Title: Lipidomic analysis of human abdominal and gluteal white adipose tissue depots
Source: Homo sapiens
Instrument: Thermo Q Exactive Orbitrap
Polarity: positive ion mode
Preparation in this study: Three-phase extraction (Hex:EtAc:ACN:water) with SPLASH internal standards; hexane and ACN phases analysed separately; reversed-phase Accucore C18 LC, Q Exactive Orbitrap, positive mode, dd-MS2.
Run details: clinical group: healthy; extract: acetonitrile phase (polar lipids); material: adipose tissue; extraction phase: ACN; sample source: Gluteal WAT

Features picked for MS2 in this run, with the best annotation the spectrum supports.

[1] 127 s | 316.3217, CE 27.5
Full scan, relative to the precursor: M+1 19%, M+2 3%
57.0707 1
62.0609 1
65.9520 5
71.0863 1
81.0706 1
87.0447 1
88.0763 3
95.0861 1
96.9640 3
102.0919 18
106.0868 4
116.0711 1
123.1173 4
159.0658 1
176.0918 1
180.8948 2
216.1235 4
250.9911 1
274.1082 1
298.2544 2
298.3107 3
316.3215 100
The ion is C19H42NO2+.
Assigned peaks: 316.3215 = C19H42NO2+ (precursor); 298.3107 = C19H40NO+ (loss of H2O); 123.1173 = C9H15+ (loss of C10H27NO2); 95.0861 = C7H11+; 87.0447 = C4H7O2+; 81.0706 = C6H9+; 71.0863 = C5H11+; 57.0707 = C4H9+

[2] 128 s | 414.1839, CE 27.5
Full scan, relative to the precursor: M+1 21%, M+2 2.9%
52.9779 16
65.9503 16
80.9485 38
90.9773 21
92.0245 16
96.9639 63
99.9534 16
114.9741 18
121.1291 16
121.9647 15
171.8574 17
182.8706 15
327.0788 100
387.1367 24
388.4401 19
Unknown.

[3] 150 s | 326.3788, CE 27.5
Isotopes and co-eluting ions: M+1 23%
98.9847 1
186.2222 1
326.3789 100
Didecyl-dimethylammonium, CCCCCCCCCC[N+](C)(C)CCCCCCCCCC or a close isomer (C22H48N, [M]+). Class: Organonitrogen compounds.
Assigned peaks: 326.3789 = C22H48N+ (precursor); 186.2222 = C12H28N+ (loss of C10H20)
Chance of each structure for C22H48N [M]+: Didecyl-dimethylammonium, CCCCCCCCCC[N+](C)(C)CCCCCCCCCC 0.94; something else 0.06

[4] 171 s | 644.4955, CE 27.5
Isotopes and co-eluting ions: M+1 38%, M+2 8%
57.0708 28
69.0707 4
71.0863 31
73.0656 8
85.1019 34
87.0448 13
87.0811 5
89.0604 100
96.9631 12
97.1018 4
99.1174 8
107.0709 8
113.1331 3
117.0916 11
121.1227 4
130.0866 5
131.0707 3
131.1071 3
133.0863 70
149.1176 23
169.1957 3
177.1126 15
The ion is C32H70NO11+.
Assigned peaks: 177.1126 = C8H17O4+; 149.1176 = C7H17O3+; 133.0863 = C6H13O3+; 117.0916 = C6H13O2+; 107.0709 = C4H11O3+; 99.1174 = C7H15+; 97.1018 = C7H13+; 89.0604 = C4H9O2+; 87.0811 = C5H11O+; 87.0448 = C4H7O2+; 85.1019 = C6H13+; 73.0656 = C4H9O+; 71.0863 = C5H11+; 69.0707 = C5H9+; 57.0708 = C4H9+

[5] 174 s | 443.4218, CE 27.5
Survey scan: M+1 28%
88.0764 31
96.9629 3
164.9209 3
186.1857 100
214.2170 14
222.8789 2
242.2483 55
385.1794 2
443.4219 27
Level 4: C26H54N2O3 | [M+H]+.
Assigned peaks: 443.4219 = C26H55N2O3+ (precursor); 242.2483 = C15H32NO+; 214.2170 = C13H28NO+; 186.1857 = C11H24NO+; 88.0764 = C4H10NO+

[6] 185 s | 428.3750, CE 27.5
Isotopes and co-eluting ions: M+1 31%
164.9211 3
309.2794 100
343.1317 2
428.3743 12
The ion is C25H50NO4+.
Assigned peaks: 428.3743 = C25H50NO4+ (precursor); 309.2794 = C20H37O2+ (loss of C5H13NO2)
Chance of each structure for C25H50NO4 [M]+: CCCCCCCCC=CCCCCCCCC(=O)OCC[N+](C)(CCO)CCO 0.21; CCCCCCCCC=CCCCCCCCC(=O)OCC[N+](C)(C)CC(O)CO 0.04; something else 0.75

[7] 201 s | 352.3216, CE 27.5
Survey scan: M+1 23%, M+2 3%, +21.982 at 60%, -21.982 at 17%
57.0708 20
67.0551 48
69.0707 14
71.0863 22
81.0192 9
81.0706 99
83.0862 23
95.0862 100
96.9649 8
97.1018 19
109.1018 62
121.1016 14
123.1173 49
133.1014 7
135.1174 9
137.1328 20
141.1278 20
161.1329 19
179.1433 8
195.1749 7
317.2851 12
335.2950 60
The ion is C22H42NO2+.
Assigned peaks: 335.2950 = C22H39O2+ (loss of NH3); 317.2851 = C22H37O+ (loss of H2O + NH3); 195.1749 = C13H23O+ (loss of C9H19NO); 179.1433 = C12H19O+ (loss of C10H23NO); 161.1329 = C12H17+ (loss of C10H25NO2); 141.1278 = C9H17O+; 137.1328 = C10H17+; 135.1174 = C10H15+; 133.1014 = C10H13+; 123.1173 = C9H15+; 121.1016 = C9H13+; 109.1018 = C8H13+; 97.1018 = C7H13+; 95.0862 = C7H11+; 83.0862 = C6H11+; 81.0706 = C6H9+; 71.0863 = C5H11+; 69.0707 = C5H9+; 67.0551 = C5H7+; 57.0708 = C4H9+

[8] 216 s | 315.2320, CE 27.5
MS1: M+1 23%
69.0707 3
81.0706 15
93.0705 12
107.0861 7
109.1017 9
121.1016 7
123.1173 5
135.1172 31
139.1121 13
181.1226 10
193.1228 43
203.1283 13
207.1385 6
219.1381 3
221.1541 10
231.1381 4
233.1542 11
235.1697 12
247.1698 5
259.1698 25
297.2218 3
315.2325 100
C21H31O2+; most likely C21H30O2 as [M+H]+. No structure assigned.
Assigned peaks: 315.2325 = C21H31O2+ (precursor); 297.2218 = C21H29O+ (loss of H2O); 259.1698 = C17H23O2+ (loss of C4H8); 247.1698 = C16H23O2+ (loss of C5H8); 235.1697 = C15H23O2+ (loss of C6H8); 233.1542 = C15H21O2+ (loss of C6H10); 231.1381 = C15H19O2+ (loss of C6H12); 221.1541 = C14H21O2+ (loss of C7H10); 219.1381 = C14H19O2+ (loss of C7H12); 207.1385 = C13H19O2+ (loss of C8H12); 193.1228 = C12H17O2+ (loss of C9H14); 181.1226 = C11H17O2+ (loss of C10H14); 139.1121 = C9H15O+ (loss of C12H16O); 135.1172 = C10H15+ (loss of C11H16O2); 123.1173 = C9H15+ (loss of C12H16O2); 121.1016 = C9H13+ (loss of C12H18O2); 109.1017 = C8H13+; 107.0861 = C8H11+; 93.0705 = C7H9+; 81.0706 = C6H9+; 69.0707 = C5H9+
Chance of each structure for C21H30O2 [M+H]+: delta9-Tetrahydrocannabinol, CCCCCc1cc(O)c2c(c1)OC(C)(C)C1CCC(C)=CC21 0.20; Cannabidiol, C=C(C)C1CCC(C)=CC1c1c(O)cc(CCCCC)cc1O 0.19; Isotetrahydrocannabinol, C=C(C)C1CCC2(C)CC1c1c(O)cc(CCCCC)cc1O2 0.04; C=C(C)C1CCC=C(C)C1c1c(O)cc(CCCCC)cc1O 0.04; CC=CC1CCC(C)=CC1c1c(O)cc(CCCCC)cc1O 0.04; something else 0.49

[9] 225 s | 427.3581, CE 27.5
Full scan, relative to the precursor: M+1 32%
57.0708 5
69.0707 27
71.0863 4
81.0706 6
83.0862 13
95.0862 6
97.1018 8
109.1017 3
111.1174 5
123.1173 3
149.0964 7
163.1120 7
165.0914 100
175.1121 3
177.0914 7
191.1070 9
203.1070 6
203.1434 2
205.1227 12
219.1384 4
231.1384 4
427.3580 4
The ion is C29H47O2+. Class: Prenol lipids.
Assigned peaks: 427.3580 = C29H47O2+ (precursor); 219.1384 = C14H19O2+; 205.1227 = C13H17O2+; 203.1070 = C13H15O2+; 191.1070 = C12H15O2+; 177.0914 = C11H13O2+; 165.0914 = C10H13O2+; 163.1120 = C11H15O+; 149.0964 = C10H13O+; 111.1174 = C8H15+; 97.1018 = C7H13+; 95.0862 = C7H11+; 83.0862 = C6H11+; 81.0706 = C6H9+; 69.0707 = C5H9+; 57.0708 = C4H9+

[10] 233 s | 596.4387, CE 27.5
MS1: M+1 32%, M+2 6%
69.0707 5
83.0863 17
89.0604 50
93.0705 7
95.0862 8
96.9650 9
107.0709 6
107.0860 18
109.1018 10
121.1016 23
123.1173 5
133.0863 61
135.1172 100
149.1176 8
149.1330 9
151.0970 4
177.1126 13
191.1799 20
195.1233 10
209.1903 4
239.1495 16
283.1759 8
Tentative composition C30H62NO10+.
Assigned peaks: 283.1759 = C12H27O7+; 239.1495 = C10H23O6+; 209.1903 = C14H25O+; 195.1233 = C8H19O5+; 191.1799 = C14H23+; 177.1126 = C8H17O4+; 151.0970 = C6H15O4+; 149.1330 = C11H17+; 149.1176 = C7H17O3+; 135.1172 = C10H15+; 133.0863 = C6H13O3+; 123.1173 = C9H15+; 121.1016 = C9H13+; 109.1018 = C8H13+; 107.0860 = C8H11+; 107.0709 = C4H11O3+; 95.0862 = C7H11+; 93.0705 = C7H9+; 89.0604 = C4H9O2+; 83.0863 = C6H11+; 69.0707 = C5H9+

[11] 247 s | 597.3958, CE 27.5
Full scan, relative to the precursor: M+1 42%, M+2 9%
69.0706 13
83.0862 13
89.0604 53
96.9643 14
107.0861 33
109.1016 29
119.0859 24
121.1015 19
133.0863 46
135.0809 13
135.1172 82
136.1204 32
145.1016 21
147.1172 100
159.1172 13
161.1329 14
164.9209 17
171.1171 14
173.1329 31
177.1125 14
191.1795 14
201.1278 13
The ion is C40H53O4+.
Assigned peaks: 201.1278 = C14H17O+; 191.1795 = C14H23+; 173.1329 = C13H17+; 171.1171 = C13H15+; 161.1329 = C12H17+; 159.1172 = C12H15+; 147.1172 = C11H15+; 145.1016 = C11H13+; 135.1172 = C10H15+; 135.0809 = C9H11O+; 121.1015 = C9H13+; 119.0859 = C9H11+; 109.1016 = C8H13+; 107.0861 = C8H11+; 83.0862 = C6H11+; 69.0706 = C5H9+

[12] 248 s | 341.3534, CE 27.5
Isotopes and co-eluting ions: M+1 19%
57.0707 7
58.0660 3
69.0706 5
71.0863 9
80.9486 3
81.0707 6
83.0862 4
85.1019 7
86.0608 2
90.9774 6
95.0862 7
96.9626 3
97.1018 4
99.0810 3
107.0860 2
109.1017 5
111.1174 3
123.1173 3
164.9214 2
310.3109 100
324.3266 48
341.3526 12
C21H45N2O+; most likely C21H44N2O as [M+H]+. No structure assigned. Class: Fatty Acyls.
Assigned peaks: 341.3526 = C21H45N2O+ (precursor); 324.3266 = C21H42NO+ (loss of NH3); 310.3109 = C20H40NO+ (loss of CH5N); 109.1017 = C8H13+; 97.1018 = C7H13+; 95.0862 = C7H11+; 85.1019 = C6H13+; 83.0862 = C6H11+; 81.0707 = C6H9+; 71.0863 = C5H11+; 69.0706 = C5H9+; 57.0707 = C4H9+

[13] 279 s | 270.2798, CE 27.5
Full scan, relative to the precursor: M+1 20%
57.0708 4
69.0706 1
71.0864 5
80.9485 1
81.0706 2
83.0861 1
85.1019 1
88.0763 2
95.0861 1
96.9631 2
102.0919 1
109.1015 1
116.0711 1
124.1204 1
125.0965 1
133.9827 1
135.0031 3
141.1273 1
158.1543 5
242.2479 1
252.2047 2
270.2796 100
The ion is C17H36NO+.
Assigned peaks: 270.2796 = C17H36NO+ (precursor); 242.2479 = C15H32NO+ (loss of C2H4); 158.1543 = C9H20NO+ (loss of C8H16); 141.1273 = C9H17O+ (loss of C8H19N); 125.0965 = C8H13O+ (loss of C9H23N); 109.1015 = C8H13+ (loss of C9H23NO); 102.0919 = C5H12NO+ (loss of C12H24); 95.0861 = C7H11+ (loss of C10H25NO); 88.0763 = C4H10NO+ (loss of C13H26); 85.1019 = C6H13+ (loss of C11H23NO); 83.0861 = C6H11+ (loss of C11H25NO); 81.0706 = C6H9+ (loss of C11H27NO); 71.0864 = C5H11+ (loss of C12H25NO); 69.0706 = C5H9+; 57.0708 = C4H9+

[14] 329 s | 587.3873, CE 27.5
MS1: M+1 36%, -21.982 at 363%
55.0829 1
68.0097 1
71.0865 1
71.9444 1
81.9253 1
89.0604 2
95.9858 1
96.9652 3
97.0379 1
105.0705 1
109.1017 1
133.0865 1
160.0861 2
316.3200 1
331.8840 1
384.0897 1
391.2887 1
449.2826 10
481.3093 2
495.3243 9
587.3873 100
C40H52NaO2+; most likely C40H52O2 as [M+Na]+. No structure assigned. Class: Prenol lipids. Another ion of the same compound would help confirm this.
Assigned peaks: 587.3873 = C40H52NaO2+ (precursor); 495.3243 = C33H44NaO2+ (loss of C7H8); 481.3093 = C32H42NaO2+ (loss of C8H10); 449.2826 = C31H38NaO+ (loss of C9H14O); 109.1017 = C8H13+; 105.0705 = C8H9+; 71.0865 = C5H11+

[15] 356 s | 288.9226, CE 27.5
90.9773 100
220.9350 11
Not annotated.

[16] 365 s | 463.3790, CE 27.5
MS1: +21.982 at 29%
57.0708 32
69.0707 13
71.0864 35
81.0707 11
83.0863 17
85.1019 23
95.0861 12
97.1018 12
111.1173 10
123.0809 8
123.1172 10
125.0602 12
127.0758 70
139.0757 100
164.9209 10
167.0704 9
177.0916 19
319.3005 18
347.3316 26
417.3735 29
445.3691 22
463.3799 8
The ion is C29H51O4+.
Assigned peaks: 463.3799 = C29H51O4+ (precursor); 445.3691 = C29H49O3+ (loss of H2O); 417.3735 = C28H49O2+ (loss of CH2O2); 347.3316 = C24H43O+ (loss of C5H8O3); 319.3005 = C22H39O+ (loss of C7H12O3); 177.0916 = C11H13O2+; 167.0704 = C9H11O3+; 139.0757 = C8H11O2+; 127.0758 = C7H11O2+; 125.0602 = C7H9O2+; 123.1172 = C9H15+; 123.0809 = C8H11O+; 111.1173 = C8H15+; 97.1018 = C7H13+; 95.0861 = C7H11+; 85.1019 = C6H13+; 83.0863 = C6H11+; 81.0707 = C6H9+; 71.0864 = C5H11+; 69.0707 = C5H9+; 57.0708 = C4H9+

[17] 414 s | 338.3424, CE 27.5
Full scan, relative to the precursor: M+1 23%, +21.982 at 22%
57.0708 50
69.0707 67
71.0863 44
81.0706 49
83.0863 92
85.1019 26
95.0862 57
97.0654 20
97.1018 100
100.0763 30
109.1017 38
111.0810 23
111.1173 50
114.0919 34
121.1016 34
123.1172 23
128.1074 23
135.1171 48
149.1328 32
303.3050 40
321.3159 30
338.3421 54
The ion is C22H44NO+. May be an in-source fragment.
Assigned peaks: 338.3421 = C22H44NO+ (precursor); 321.3159 = C22H41O+ (loss of NH3); 303.3050 = C22H39+ (loss of H2O + NH3); 149.1328 = C11H17+ (loss of C11H27NO); 135.1171 = C10H15+; 128.1074 = C7H14NO+; 123.1172 = C9H15+; 121.1016 = C9H13+; 114.0919 = C6H12NO+; 111.1173 = C8H15+; 111.0810 = C7H11O+; 109.1017 = C8H13+; 100.0763 = C5H10NO+; 97.1018 = C7H13+; 97.0654 = C6H9O+; 95.0862 = C7H11+; 85.1019 = C6H13+; 83.0863 = C6H11+; 81.0706 = C6H9+; 71.0863 = C5H11+; 69.0707 = C5H9+; 57.0708 = C4H9+

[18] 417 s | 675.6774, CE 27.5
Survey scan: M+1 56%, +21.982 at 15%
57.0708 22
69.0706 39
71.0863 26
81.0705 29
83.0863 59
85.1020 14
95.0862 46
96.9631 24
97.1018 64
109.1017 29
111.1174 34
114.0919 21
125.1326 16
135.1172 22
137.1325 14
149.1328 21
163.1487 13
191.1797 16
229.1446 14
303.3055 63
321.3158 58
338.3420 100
The ion is C44H87N2O2+. Class: Fatty Acyls.
Assigned peaks: 338.3420 = C22H44NO+; 321.3158 = C22H41O+; 303.3055 = C22H39+; 191.1797 = C14H23+; 163.1487 = C12H19+; 149.1328 = C11H17+; 137.1325 = C10H17+; 135.1172 = C10H15+; 125.1326 = C9H17+; 114.0919 = C6H12NO+; 111.1174 = C8H15+; 109.1017 = C8H13+; 97.1018 = C7H13+; 95.0862 = C7H11+; 85.1020 = C6H13+; 83.0863 = C6H11+; 81.0705 = C6H9+; 71.0863 = C5H11+; 69.0706 = C5H9+; 57.0708 = C4H9+

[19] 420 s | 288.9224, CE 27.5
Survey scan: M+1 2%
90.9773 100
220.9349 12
Unassigned.

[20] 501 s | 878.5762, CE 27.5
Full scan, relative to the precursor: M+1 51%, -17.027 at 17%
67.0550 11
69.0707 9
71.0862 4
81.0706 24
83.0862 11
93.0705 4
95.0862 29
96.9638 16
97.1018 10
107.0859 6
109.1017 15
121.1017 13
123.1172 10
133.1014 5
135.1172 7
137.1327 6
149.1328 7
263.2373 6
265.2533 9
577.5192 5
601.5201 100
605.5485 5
Level 3: PI 36:3 | C45H81O13P | [M+NH4]+. Only the total of carbons and double bonds is known.
Assigned peaks: 601.5201 = C39H69O4+; 577.5192 = C37H69O4+; 265.2533 = C18H33O+; 263.2373 = C18H31O+; 149.1328 = C11H17+; 137.1327 = C10H17+; 135.1172 = C10H15+; 133.1014 = C10H13+; 123.1172 = C9H15+; 121.1017 = C9H13+; 109.1017 = C8H13+; 107.0859 = C8H11+; 97.1018 = C7H13+; 95.0862 = C7H11+; 93.0705 = C7H9+; 83.0862 = C6H11+; 81.0706 = C6H9+; 71.0862 = C5H11+; 69.0707 = C5H9+; 67.0550 = C5H7+

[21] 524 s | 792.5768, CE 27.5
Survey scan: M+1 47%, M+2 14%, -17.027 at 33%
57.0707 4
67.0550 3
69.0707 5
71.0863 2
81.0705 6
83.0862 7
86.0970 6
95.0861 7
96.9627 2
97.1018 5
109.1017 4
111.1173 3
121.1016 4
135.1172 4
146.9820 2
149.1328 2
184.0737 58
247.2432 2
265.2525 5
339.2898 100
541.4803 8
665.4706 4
The ion is C42H83NO10P+. Class: Glycerophospholipids.
Assigned peaks: 339.2898 = C21H39O3+; 184.0737 = C5H15NO4P+; 109.1017 = C8H13+; 97.1018 = C7H13+; 95.0861 = C7H11+; 83.0862 = C6H11+; 81.0705 = C6H9+; 69.0707 = C5H9+

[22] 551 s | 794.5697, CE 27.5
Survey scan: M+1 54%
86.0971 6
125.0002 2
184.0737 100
The ion is C45H81NO8P+. Class: Glycerophospholipids.
Assigned peaks: 184.0737 = C5H15NO4P+; 86.0971 = C5H12N+

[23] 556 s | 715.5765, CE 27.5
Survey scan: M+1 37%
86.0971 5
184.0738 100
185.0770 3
Level 3: SM 35:2;O2 | C40H79N2O6P | [M+H]+.
Assigned peaks: 184.0738 = C5H15NO4P+; 86.0971 = C5H12N+

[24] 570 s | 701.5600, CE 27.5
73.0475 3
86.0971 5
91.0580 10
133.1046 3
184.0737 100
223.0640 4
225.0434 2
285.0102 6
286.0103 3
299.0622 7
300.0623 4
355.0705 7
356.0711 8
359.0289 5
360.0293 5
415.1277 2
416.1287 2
Lipid SM 34:2;O2 (C39H77N2O6P, [M+H]+); chains and positions are not fixed.
Assigned peaks: 184.0737 = C5H15NO4P+; 86.0971 = C5H12N+

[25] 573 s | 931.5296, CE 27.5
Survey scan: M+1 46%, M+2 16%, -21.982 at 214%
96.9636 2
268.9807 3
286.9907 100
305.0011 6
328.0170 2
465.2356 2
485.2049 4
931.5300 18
No annotation.
